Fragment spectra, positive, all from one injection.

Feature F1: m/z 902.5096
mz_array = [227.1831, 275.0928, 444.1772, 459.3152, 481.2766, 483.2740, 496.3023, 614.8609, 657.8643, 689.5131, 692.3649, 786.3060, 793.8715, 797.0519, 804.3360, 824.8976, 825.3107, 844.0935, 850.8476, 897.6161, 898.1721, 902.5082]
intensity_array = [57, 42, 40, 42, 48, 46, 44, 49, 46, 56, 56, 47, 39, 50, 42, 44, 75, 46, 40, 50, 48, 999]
No confident match or formula. RT 3.8 min.

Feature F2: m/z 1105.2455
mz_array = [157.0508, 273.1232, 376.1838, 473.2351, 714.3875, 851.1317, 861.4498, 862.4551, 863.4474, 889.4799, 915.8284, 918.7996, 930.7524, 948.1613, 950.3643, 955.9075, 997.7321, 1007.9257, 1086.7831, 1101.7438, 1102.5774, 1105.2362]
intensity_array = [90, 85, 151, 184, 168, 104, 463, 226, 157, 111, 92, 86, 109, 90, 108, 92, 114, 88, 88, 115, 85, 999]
Not annotated. RT 4.2 min.

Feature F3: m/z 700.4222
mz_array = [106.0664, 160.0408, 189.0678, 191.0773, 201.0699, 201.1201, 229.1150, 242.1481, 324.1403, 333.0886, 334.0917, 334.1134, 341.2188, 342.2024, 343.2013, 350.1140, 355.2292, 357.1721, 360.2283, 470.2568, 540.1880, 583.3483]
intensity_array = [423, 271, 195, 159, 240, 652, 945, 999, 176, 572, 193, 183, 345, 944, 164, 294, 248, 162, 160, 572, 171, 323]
ion = ["", "", "C15H9+", "C5H11N4O4+", "", "", "C5H17N4O6+", "C11H20N3O3+", "", "", "", "", "", "", "C20H27N2O3+", "", "", "", "", "", "", ""]
Ion formula C32H58N7O10+; adduct and structure open. Likely class: Carboxylic acids and derivatives. (p = 0.96). RT 4.4 min.

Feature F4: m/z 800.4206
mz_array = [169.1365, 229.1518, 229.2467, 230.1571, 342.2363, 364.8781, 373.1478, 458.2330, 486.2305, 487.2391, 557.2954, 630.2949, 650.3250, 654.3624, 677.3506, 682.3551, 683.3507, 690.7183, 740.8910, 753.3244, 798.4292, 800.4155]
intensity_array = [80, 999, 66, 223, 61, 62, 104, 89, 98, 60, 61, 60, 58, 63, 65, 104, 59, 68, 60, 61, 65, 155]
No confident match or formula. RT 4.9 min.

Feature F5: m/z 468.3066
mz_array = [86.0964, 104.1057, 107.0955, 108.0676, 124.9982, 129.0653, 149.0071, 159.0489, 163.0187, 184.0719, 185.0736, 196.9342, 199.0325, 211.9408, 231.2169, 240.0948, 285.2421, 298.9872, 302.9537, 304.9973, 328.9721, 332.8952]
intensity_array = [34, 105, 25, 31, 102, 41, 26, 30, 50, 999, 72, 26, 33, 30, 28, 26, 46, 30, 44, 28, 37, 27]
ion = ["", "C5H14NO+", "", "", "C2H6O4P+", "", "", "", "", "", "", "", "", "", "", "", "C17H33O3+", "", "", "", "", ""]
LPC 14:0, C22H46NO7P, [M+H]+; lysophosphatidylcholine by its class-specific fragments. RT 6.1 min.

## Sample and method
Organism or sample type: Homo sapiens
Acquired on: maXis
This injection: material: sputum; extract: ethyl acetate and methanol; clinical group: cystic fibrosis; method: Bruker maXis Impact II, C18 reversed-phase LC-MS/MS
Title: Longitudinal CF Sputum Samples
